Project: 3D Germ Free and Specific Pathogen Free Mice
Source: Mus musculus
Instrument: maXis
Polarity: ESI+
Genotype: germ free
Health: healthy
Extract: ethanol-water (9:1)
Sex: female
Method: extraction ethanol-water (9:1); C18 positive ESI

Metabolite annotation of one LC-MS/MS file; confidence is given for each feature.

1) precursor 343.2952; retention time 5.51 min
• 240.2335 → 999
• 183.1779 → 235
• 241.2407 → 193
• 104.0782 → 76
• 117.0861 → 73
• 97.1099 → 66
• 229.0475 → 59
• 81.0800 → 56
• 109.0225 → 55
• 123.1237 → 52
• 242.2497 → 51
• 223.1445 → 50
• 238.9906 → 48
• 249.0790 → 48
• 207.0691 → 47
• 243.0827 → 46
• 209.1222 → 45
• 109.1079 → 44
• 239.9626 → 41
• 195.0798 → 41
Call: Ion formula C19H39N2O3+; adduct and structure open. Class: Carboxylic acids and derivatives. (p = 0.99).
Fragment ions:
  240.2335 C15H30NO+

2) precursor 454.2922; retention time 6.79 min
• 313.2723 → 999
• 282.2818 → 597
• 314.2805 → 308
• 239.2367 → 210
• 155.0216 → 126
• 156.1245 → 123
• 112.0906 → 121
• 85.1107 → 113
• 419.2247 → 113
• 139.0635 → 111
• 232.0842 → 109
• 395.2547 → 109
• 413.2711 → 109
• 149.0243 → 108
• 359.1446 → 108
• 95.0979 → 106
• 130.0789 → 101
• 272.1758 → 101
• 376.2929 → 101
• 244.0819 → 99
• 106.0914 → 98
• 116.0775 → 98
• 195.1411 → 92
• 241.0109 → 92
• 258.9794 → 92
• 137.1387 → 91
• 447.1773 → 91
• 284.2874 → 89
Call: Fragments are those of a lysophosphatidylethanolamine. Mass fits LPE 16:0, C21H44NO7P, as [M+H]+.
Fragment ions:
  139.0635 C7H9NO2+•
  155.0216 C6H5NO4+•
  239.2367 C16H31O+
  272.1758 C18H24O2+•
  313.2723 C19H37O3+
  395.2547 C19H40O6P+ loss of C2H5NO

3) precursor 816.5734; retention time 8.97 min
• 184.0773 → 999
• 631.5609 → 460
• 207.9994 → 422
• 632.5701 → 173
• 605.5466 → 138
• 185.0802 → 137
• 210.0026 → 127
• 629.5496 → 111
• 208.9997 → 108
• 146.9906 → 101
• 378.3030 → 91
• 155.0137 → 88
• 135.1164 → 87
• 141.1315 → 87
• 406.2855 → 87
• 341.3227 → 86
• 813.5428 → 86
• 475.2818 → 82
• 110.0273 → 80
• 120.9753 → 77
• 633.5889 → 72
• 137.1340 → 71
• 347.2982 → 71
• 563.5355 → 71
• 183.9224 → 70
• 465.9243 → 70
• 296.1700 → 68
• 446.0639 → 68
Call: Level 3: PS 38:2 | C44H82NO10P | [M+H]+.
Fragment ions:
  135.1164 C10H15+
  207.9994 C5H7NO6P+
  208.9997 C9H6O4P+
  296.1700 C12H26NO7+
  475.2818 C24H44O7P+
  605.5466 C39H73O4+
  629.5496 C41H73O4+
  632.5701 C41H76O4+•

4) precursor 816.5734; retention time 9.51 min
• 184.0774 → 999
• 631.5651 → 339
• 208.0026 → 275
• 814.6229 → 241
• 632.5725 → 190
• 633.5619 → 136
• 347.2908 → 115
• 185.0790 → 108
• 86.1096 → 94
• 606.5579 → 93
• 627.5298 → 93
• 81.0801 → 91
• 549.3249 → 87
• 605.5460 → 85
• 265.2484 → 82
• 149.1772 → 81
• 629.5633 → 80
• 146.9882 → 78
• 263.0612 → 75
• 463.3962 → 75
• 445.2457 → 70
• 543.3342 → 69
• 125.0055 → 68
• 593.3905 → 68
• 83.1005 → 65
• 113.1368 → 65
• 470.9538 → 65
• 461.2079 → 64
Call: Level 3: PS 38:2 | C44H82NO10P | [M+H]+.
Fragment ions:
  629.5633 C38H78O4P+
  631.5651 C41H75O4+
  632.5725 C37H79NO4P+

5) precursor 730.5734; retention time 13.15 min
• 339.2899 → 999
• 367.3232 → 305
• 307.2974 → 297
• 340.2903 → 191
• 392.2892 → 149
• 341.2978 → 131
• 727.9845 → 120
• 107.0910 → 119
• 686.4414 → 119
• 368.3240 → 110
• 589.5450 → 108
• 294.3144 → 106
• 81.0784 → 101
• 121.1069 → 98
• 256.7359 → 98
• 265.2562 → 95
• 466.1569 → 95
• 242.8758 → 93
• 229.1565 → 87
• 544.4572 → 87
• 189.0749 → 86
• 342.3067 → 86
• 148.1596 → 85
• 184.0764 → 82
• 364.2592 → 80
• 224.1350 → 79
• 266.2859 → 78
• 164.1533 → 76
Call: Ion formula C41H81NO7P+; adduct and structure open. Class: Glycerophospholipids. (p = 0.99).
Fragment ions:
  184.0764 C12H10NO+
  266.2859 C18H36N+
  294.3144 C20H40N+
  339.2899 C21H39O3+
  364.2592 C18H39NO4P+
  367.3232 C26H41N+•

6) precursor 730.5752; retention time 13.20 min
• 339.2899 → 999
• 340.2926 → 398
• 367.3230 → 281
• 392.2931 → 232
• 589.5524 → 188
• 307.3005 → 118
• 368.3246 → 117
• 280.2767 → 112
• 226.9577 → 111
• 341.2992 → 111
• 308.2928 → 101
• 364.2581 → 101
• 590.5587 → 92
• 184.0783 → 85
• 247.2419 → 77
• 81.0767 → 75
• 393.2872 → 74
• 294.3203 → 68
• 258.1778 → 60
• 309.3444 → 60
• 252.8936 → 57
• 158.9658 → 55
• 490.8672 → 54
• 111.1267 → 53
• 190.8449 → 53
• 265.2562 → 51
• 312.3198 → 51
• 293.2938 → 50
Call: Ion formula C41H81NO7P+; adduct and structure open. Class: Glycerophospholipids. (p = 1.00).
Fragment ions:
  247.2419 C18H31+
  307.3005 C21H39O+
  308.2928 C20H38NO+
  339.2899 C21H39O3+
  367.3230 C26H41N+•
  589.5524 C39H73O3+
